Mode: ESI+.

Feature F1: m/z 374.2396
DOMINANT (>20%):
89.060 [C4H9O2+], 133.086, 357.212 [C15H33O9+ (loss of NH3)]
INTERMEDIATE (5-20%):
177.112 [C8H17O4+], 356.895, 101.060 [C5H9O2+], 87.044 [C4H7O2+], 314.877, 57.034 [C3H5O+], 348.865, 332.918, 163.097 [C7H15O4+], 239.149 [C10H23O6+]
MINOR (<5%):
145.086 [C7H13O3+], 350.872, 283.175, 119.070, 357.870
Interpretation: Likely formula C15H32O9 ([M+NH4]+, ion C15H36NO9+). Class: Glycerolipids. Confidence 0.94. Observed at 2.0 min.
Possible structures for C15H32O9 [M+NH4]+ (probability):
1,3-bis[2-[2-(2-hydroxyethoxy)ethoxy]ethoxy]propan-2-ol, OCCOCCOCCOCC(O)COCCOCCOCCO: 0.32
OCCOCCOCC(COCCOCCO)OCCOCCO: 0.07
OCCOCCOCCOCCOCCOCCOCC(O)CO: 0.04
something else: 0.57

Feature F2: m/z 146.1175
DOMINANT (>20%):
146.118 [C7H16NO2+ (precursor)], 87.044 [C4H7O2+ (loss of C3H9N)], 60.081 [C3H10N+ (loss of C4H6O2)]
INTERMEDIATE (5-20%):
100.112 [C6H14N+ (loss of CH2O2)], 128.107 [C7H14NO+ (loss of H2O)], 86.097 [C5H12N+ (loss of C2H4O2)], 86.060 [C4H8NO+ (loss of C3H8O)], 101.060 [C5H9O2+ (loss of C2H7N)], 84.081 [C5H10N+ (loss of C2H6O2)]
MINOR (<5%):
104.071, 60.056, 72.045, 130.086, 55.055, 128.082, 69.070, 88.047, 72.081
Interpretation: Composition C7H16NO2+; not identified further. Confidence 1.00. Observed at 0.3 min.

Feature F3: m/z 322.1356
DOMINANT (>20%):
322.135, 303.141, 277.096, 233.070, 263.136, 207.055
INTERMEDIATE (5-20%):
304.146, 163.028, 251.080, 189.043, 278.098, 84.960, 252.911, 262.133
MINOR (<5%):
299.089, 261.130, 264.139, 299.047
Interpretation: Unassigned. Observed at 1.4 min.

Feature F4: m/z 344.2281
DOMINANT (>20%):
89.060 [C4H9O2+], 133.086, 144.102, 232.928, 87.044 [C4H7O2+], 250.939, 123.117 [C9H15+], 71.049 [C4H7O+], 204.934, 102.091, 327.202 [C14H31O8+ (loss of NH3)]
INTERMEDIATE (5-20%):
318.881, 163.076 [C10H11O2+], 320.886, 177.112 [C8H17O4+], 332.878, 115.075 [C6H11O2+], 315.883
Interpretation: Composition C14H34NO8+; not identified further. Confidence 0.99. Observed at 1.8 min.

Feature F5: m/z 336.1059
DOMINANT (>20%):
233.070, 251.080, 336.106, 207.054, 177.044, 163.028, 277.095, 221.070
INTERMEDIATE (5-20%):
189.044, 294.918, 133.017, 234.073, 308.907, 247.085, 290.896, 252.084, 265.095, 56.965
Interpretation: Unknown. Observed at 1.4 min.

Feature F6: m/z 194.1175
DOMINANT (>20%):
194.118 [C11H16NO2+ (precursor)], 135.044 [C8H7O2+ (loss of C3H9N)]
INTERMEDIATE (5-20%):
58.066 [C3H8N+], 191.941, 138.066, 89.060
MINOR (<5%):
184.969, 84.960, 168.974, 56.965, 182.936, 107.049 [C7H7O+ (loss of C4H9NO)], 59.049 [C3H7O+], 136.047, 174.984, 133.086, 142.978, 170.973
Interpretation: Composition C11H16NO2+; not identified further. Confidence 0.99. Observed at 1.9 min.
Possible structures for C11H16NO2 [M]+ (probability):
(4-carboxyphenyl)methyl-trimethylazanium, C[N+](C)(C)Cc1ccc(C(=O)O)cc1: 0.28
something else: 0.72

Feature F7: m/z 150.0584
DOMINANT (>20%):
104.053 [C4H10NS+ (loss of CH2O2)], 56.050 [C3H6N+ (loss of C2H6O2S)], 133.032 [C5H9O2S+ (loss of NH3)], 102.055 [C4H8NO2+ (loss of CH4S)], 61.011 [C2H5S+ (loss of C3H7NO2)]
INTERMEDIATE (5-20%):
150.058 [C5H12NO2S+ (precursor)], 88.076, 87.026 [C4H7S+ (loss of CH5NO2)], 128.019, 74.060 [C3H8NO+ (loss of C2H4OS)]
MINOR (<5%):
100.024, 74.024 [C2H4NO2+ (loss of C3H8S)], 85.029 [C4H5O2+ (loss of CH7NS)], 105.057, 89.060, 134.035, 84.044 [C4H6NO+ (loss of CH6OS)], 105.004
Interpretation: Level 2: Methionine | C5H11NO2S | [M+H]+ | CSCCC(N)C(=O)O. (Organic acids and derivatives / Carboxylic acids and derivatives). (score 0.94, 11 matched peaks). Observed at 0.3 min.

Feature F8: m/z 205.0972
DOMINANT (>20%):
188.071 [C11H10NO2+ (loss of NH3)], 146.060 [C9H8NO+ (loss of C2H5NO)]
INTERMEDIATE (5-20%):
144.081 [C10H10N+ (loss of CH3NO2)], 118.065 [C8H8N+ (loss of C3H5NO2)], 159.092 [C10H11N2+ (loss of CH2O2)], 189.074
MINOR (<5%):
132.081 [C9H10N+ (loss of C2H3NO2)], 170.060 [C11H8NO+ (loss of H2O + NH3)], 147.064, 191.941, 187.028, 139.052, 84.960, 200.947, 205.098 [C11H13N2O2+ (precursor)], 142.065 [C10H8N+ (loss of CH5NO2)], 193.946
Interpretation: Level 2: Tryptophan | C11H12N2O2 | [M+H]+ | NC(Cc1c[nH]c2ccccc12)C(=O)O The spectrum does not separate it from O=C(O)CNCc1c[nH]c2ccccc12. (Organoheterocyclic compounds > Indoles and derivatives). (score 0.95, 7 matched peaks). Observed at 0.8 min.

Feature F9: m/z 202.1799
DOMINANT (>20%):
62.060 [C2H8NO+], 202.180 [C11H24NO2+ (precursor)], 184.969, 123.117 [C9H15+ (loss of C2H9NO2)], 84.960, 193.946
INTERMEDIATE (5-20%):
178.977, 57.070 [C4H9+], 162.007, 81.070 [C6H9+], 102.091 [C5H12NO+], 146.117 [C7H16NO2+ (loss of C4H8)], 56.965, 170.017, 167.967, 85.065 [C5H9O+], 102.970, 183.985
Interpretation: Likely formula C11H23NO2 ([M+H]+, ion C11H24NO2+). Confidence 0.93. Observed at 1.8 min.
Possible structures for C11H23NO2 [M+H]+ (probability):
N-(2-hydroxyethyl)nonanamide, CCCCCCCCC(=O)NCCO: 0.38
4-Hydroxy-1-(2-hydroxyethyl)-2,2,6,6-tetramethylpiperidine, CC1(C)CC(O)CC(C)(C)N1CCO: 0.07
N-(2-hydroxyethyl)-7-methyloctanamide, CC(C)CCCCCC(=O)NCCO: 0.06
something else: 0.49

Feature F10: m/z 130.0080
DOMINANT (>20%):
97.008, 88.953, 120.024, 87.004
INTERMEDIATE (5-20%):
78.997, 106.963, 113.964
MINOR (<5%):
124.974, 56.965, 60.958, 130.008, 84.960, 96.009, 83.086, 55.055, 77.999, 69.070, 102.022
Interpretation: Unassigned. Observed at 2.0 min.

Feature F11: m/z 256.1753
DOMINANT (>20%):
89.060 [C4H9O2+], 133.086, 239.149
INTERMEDIATE (5-20%):
177.112 [C8H17O4+ (loss of C2H9NO2)]
MINOR (<5%):
151.097, 232.928, 195.123, 240.152, 90.063, 107.070, 84.960, 134.089, 250.938, 204.933, 158.928, 87.044 [C4H7O2+], 176.939
Interpretation: [M+NH4]+ of C10H22O6. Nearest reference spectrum pentaethylene glycol, OCCOCCOCCOCCOCCO; the fit is partial, so an isomer is as likely. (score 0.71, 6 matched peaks). Observed at 0.7 min.

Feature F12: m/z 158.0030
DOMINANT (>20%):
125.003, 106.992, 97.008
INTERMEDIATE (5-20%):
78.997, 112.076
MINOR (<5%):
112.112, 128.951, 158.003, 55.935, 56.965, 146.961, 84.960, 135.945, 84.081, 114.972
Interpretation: Unknown. Observed at 0.6 min.

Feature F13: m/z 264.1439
DOMINANT (>20%):
200.128 [C10H18NO3+ (loss of CH2O2 + H2O)], 246.134 [C11H20NO5+ (loss of H2O)], 228.123 [C11H18NO4+ (loss of 2 H2O)], 218.139 [C10H20NO4+ (loss of CH2O2)], 86.097 [C5H12N+]
INTERMEDIATE (5-20%):
182.118 [C10H16NO2+ (loss of CH6O4)], 131.058, 132.102 [C6H14NO2+], 264.145 [C11H22NO6+ (precursor)]
MINOR (<5%):
201.132, 98.097 [C6H12N+], 210.113 [C11H16NO3+ (loss of 3 H2O)], 247.137, 164.107 [C10H14NO+], 87.032, 114.055 [C5H8NO2+], 229.127, 88.039 [C3H6NO2+]
Interpretation: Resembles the [M+H]+ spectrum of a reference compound (CC(C)CC(NC(C=O)C(O)C(O)C(O)CO)C(=O)O, m/z 294.1547); the precursor differs by -CH2O. 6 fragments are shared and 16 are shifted. Ion C11H22NO6+, neutral C11H21NO6. The link is tentative. Observed at 0.4 min.

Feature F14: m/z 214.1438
DOMINANT (>20%):
114.055 [C5H8NO2+], 168.138 [C10H18NO+ (loss of CH2O2)]
INTERMEDIATE (5-20%):
214.144 [C11H20NO3+ (precursor)], 84.960, 176.938, 204.933, 158.928, 86.097 [C5H12N+]
MINOR (<5%):
194.949, 102.970, 196.133, 115.058, 56.965, 84.081, 185.104, 116.071, 72.081, 128.071
Interpretation: Likely formula C11H19NO3 ([M+H]+, ion C11H20NO3+). Class: Carboxylic acids and derivatives. Confidence 0.91. Observed at 0.6 min.

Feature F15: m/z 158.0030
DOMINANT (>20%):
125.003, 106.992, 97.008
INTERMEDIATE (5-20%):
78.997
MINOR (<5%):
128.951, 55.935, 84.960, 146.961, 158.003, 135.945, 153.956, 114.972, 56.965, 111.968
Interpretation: No annotation. Observed at 1.1 min.

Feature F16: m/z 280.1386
DOMINANT (>20%):
262.128 [C11H20NO6+ (loss of H2O)], 216.123 [C10H18NO4+ (loss of CH2O2 + H2O)], 244.118 [C11H18NO5+ (loss of 2 H2O)], 118.086 [C5H12NO2+], 72.081 [C4H10N+]
INTERMEDIATE (5-20%):
130.086 [C6H12NO2+], 198.113 [C10H16NO3+ (loss of CH6O4)], 234.134 [C10H20NO5+ (loss of CH2O2)], 84.081 [C5H10N+], 127.039, 196.097 [C10H14NO3+ (loss of CH8O4)], 263.132, 97.028 [C5H5O2+], 192.984, 102.091 [C5H12NO+]
MINOR (<5%):
143.058, 217.039, 161.069
Interpretation: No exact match. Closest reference: a known compound, CC(C)(C)C(N)C(=O)OCC(=O)C(O)C(O)C(O)CO ([M+H]+ 294.1547), shifted by -14.0157 (-CH2). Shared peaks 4, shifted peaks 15. That gives C11H21NO7 ([M+H]+). The scaffold is a hypothesis. Observed at 0.3 min.

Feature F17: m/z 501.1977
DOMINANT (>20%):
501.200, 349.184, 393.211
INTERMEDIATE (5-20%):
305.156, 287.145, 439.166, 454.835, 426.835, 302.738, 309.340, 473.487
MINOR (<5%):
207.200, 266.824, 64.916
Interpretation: Not annotated. Observed at 1.9 min.

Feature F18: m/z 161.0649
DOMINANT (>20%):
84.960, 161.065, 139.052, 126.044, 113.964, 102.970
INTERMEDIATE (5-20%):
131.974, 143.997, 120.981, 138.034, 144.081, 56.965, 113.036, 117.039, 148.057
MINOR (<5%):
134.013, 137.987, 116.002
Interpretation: No confident match or formula. Observed at 1.3 min.

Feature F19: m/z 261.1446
DOMINANT (>20%):
86.097 [C5H12N+], 132.102 [C6H14NO2+], 84.045 [C4H6NO+]
INTERMEDIATE (5-20%):
198.113 [C10H16NO3+ (loss of CH5NO2)], 130.050 [C5H8NO3+], 244.118 [C11H18NO5+ (loss of NH3)], 239.026
MINOR (<5%):
221.016, 142.050 [C6H8NO3+], 84.960, 169.086 [C9H13O3+ (loss of C2H8N2O2)], 86.060 [C4H8NO+], 215.059, 133.105, 87.100, 244.937, 250.938, 152.107 [C9H14NO+]
Interpretation: Level 2: gamma-Glutamylleucine | C11H20N2O5 | [M+H]+ | CC(C)CC(NC(=O)CCC(N)C(=O)O)C(=O)O A positional isomer or stereoisomer could give the same spectrum. (Carboxylic acids and derivatives). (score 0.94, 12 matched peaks). Observed at 1.0 min.

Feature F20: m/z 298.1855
DOMINANT (>20%):
253.128 [C10H21O7+ (loss of C2H7N)], 103.039 [C4H7O3+], 207.123 [C9H19O5+ (loss of C3H9NO2)], 133.086, 89.060 [C4H9O2+], 235.118 [C10H19O6+ (loss of C2H9NO)], 121.086 [C5H13O3+], 131.070 [C6H11O3+]
INTERMEDIATE (5-20%):
87.044 [C4H7O2+], 280.165, 147.065 [C6H11O4+], 84.960, 254.131, 103.075 [C5H11O2+], 125.071, 151.097 [C6H15O4+], 271.034
MINOR (<5%):
59.050 [C3H7O+]
Interpretation: Likely formula C12H24O7 ([M+NH4]+, ion C12H28NO7+). Class: Carboxylic acids and derivatives. Confidence 0.97. Observed at 0.7 min.
Possible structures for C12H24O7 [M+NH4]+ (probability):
CCOC(=O)COCCOCCOCCOCCO: 0.48
something else: 0.52

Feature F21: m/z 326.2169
DOMINANT (>20%):
326.217 [C14H32NO7+ (precursor)], 89.060 [C4H9O2+], 133.086
INTERMEDIATE (5-20%):
243.016, 70.066 [C4H8N+], 84.960, 213.124, 302.904, 303.084, 309.888, 87.044 [C4H7O2+], 198.990, 84.081 [C5H10N+]
MINOR (<5%):
88.076 [C4H10NO+], 225.005, 320.892, 55.055 [C4H7+], 300.882
Interpretation: Composition C14H32NO7+; not identified further. This ion alone may not settle the call. Confidence 0.97. Observed at 1.0 min.

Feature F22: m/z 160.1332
DOMINANT (>20%):
160.133 [C8H18NO2+ (precursor)], 101.060 [C5H9O2+ (loss of C3H9N)], 60.081 [C3H10N+]
INTERMEDIATE (5-20%):
55.055 [C4H7+]
MINOR (<5%):
83.049 [C5H7O+ (loss of C3H11NO)], 59.050, 102.063, 116.047, 114.091, 100.076
Interpretation: Composition C8H18NO2+; not identified further. Confidence 1.00. Observed at 0.3 min.

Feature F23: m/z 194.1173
DOMINANT (>20%):
194.118 [C11H16NO2+ (precursor)], 135.044 [C8H7O2+ (loss of C3H9N)], 89.060
INTERMEDIATE (5-20%):
191.942, 58.066 [C3H8N+], 56.965, 84.960, 87.044 [C4H7O2+], 176.989
MINOR (<5%):
129.020, 189.043, 133.086, 182.935, 184.970, 107.049 [C7H7O+ (loss of C4H9NO)], 151.076 [C9H11O2+ (loss of C2H5N)], 170.973, 138.026
Interpretation: Composition C11H16NO2+; not identified further. Confidence 0.99. Observed at 0.9 min.
Possible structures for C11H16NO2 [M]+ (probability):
(4-carboxyphenyl)methyl-trimethylazanium, C[N+](C)(C)Cc1ccc(C(=O)O)cc1: 0.27
something else: 0.73

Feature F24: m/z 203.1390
DOMINANT (>20%):
100.076 [C5H10NO+], 203.139 [C9H19N2O3+ (precursor)]
INTERMEDIATE (5-20%):
129.102 [C6H13N2O+ (loss of C3H6O2)], 84.081 [C5H10N+], 126.091 [C7H12NO+ (loss of C2H7NO2)], 102.091 [C5H12NO+], 186.076, 130.086 [C6H12NO2+ (loss of C3H7NO)], 143.118 [C7H15N2O+ (loss of C2H4O2)], 186.112 [C9H16NO3+ (loss of NH3)]
MINOR (<5%):
185.129 [C9H17N2O2+ (loss of H2O)], 125.107 [C7H13N2+ (loss of C2H6O3)], 147.113, 140.107, 114.091, 62.060, 72.045, 142.050
Interpretation: Composition C9H19N2O3+; not identified further. Confidence 0.99. Observed at 0.3 min.

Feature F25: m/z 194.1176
DOMINANT (>20%):
194.118 [C11H16NO2+ (precursor)], 135.044 [C8H7O2+ (loss of C3H9N)], 89.060, 191.942
INTERMEDIATE (5-20%):
58.066 [C3H8N+], 182.936, 103.039, 133.086, 56.965, 84.960, 184.969
MINOR (<5%):
131.071, 170.973, 168.975, 189.044, 184.941, 142.978, 171.033
Interpretation: Composition C11H16NO2+; not identified further. Confidence 0.99. Observed at 1.4 min.
Possible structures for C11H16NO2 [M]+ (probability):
(4-carboxyphenyl)methyl-trimethylazanium, C[N+](C)(C)Cc1ccc(C(=O)O)cc1: 0.27
something else: 0.73

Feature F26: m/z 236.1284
DOMINANT (>20%):
190.123 [C12H16NO+ (loss of CH2O2)]
INTERMEDIATE (5-20%):
236.128 [C13H18NO3+ (precursor)], 119.073 [C8H9N+•], 172.112 [C12H14N+ (loss of CH2O2 + H2O)], 213.923, 103.039 [C4H7O3+], 191.126
MINOR (<5%):
212.964, 227.023, 120.081, 87.068, 89.060, 87.044, 91.054, 169.933, 70.065, 55.935, 131.049
Interpretation: Likely formula C13H17NO3 ([M+H]+, ion C13H18NO3+). Class: Carboxylic acids and derivatives. Confidence 0.97. Observed at 0.8 min.
Possible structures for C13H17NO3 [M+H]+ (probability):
CC(=O)C(C)NC(Cc1ccccc1)C(=O)O (in silico): 0.19
something else: 0.81

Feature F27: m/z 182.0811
DOMINANT (>20%):
136.076 [C8H10NO+ (loss of CH2O2)], 165.055 [C9H9O3+ (loss of NH3)], 123.044 [C7H7O2+ (loss of C2H5NO)], 119.049 [C8H7O+ (loss of CH5NO2)]
INTERMEDIATE (5-20%):
147.044 [C9H7O2+ (loss of H2O + NH3)], 91.054 [C7H7+ (loss of C2H5NO3)], 182.081 [C9H12NO3+ (precursor)]
MINOR (<5%):
137.079, 95.049 [C6H7O+ (loss of C3H5NO2)], 166.058, 87.044, 103.039, 124.047
Interpretation: Putatively Tyrosine (C9H11NO3, [M+H]+): NC(Cc1ccc(O)cc1)C(=O)O. Class: Carboxylic acids and derivatives. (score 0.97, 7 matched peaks). Observed at 0.4 min.

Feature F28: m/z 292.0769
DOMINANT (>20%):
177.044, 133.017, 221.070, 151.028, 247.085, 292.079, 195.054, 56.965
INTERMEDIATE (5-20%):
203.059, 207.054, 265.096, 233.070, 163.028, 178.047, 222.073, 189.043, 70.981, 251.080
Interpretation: Unknown. Observed at 0.9 min.

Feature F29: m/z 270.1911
DOMINANT (>20%):
103.075 [C5H11O2+ (piece *CCOCCOC)], 59.050 [C3H7O+], 89.060 [C4H9O2+], 253.165 [C11H25O6+ (loss of NH3)], 133.086, 147.102 [C7H15O3+ (piece *CCOCCOCCOC)]
INTERMEDIATE (5-20%):
177.112 [C8H17O4+ (loss of C3H11NO2)], 242.923, 246.931, 84.960
MINOR (<5%):
205.098, 142.939, 95.086, 260.934, 264.946, 84.081, 178.087, 209.139
Interpretation: Best structure, with high confidence: 2,5,8,11,14-Pentaoxahexadecan-16-ol, COCCOCCOCCOCCOCCO (C11H24O6, [M+NH4]+). Class: Organooxygen compounds. Confidence 0.91. Observed at 2.0 min.
Possible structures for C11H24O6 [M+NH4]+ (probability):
2,5,8,11,14-Pentaoxahexadecan-16-ol, COCCOCCOCCOCCOCCO: 0.91
something else: 0.09

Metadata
Sample origin: Homo sapiens
Acquired on: Q Exactive
Study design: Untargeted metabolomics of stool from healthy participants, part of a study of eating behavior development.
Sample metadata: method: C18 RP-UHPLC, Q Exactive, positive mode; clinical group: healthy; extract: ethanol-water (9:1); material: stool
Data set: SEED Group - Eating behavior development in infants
Keywords: Metabolomics
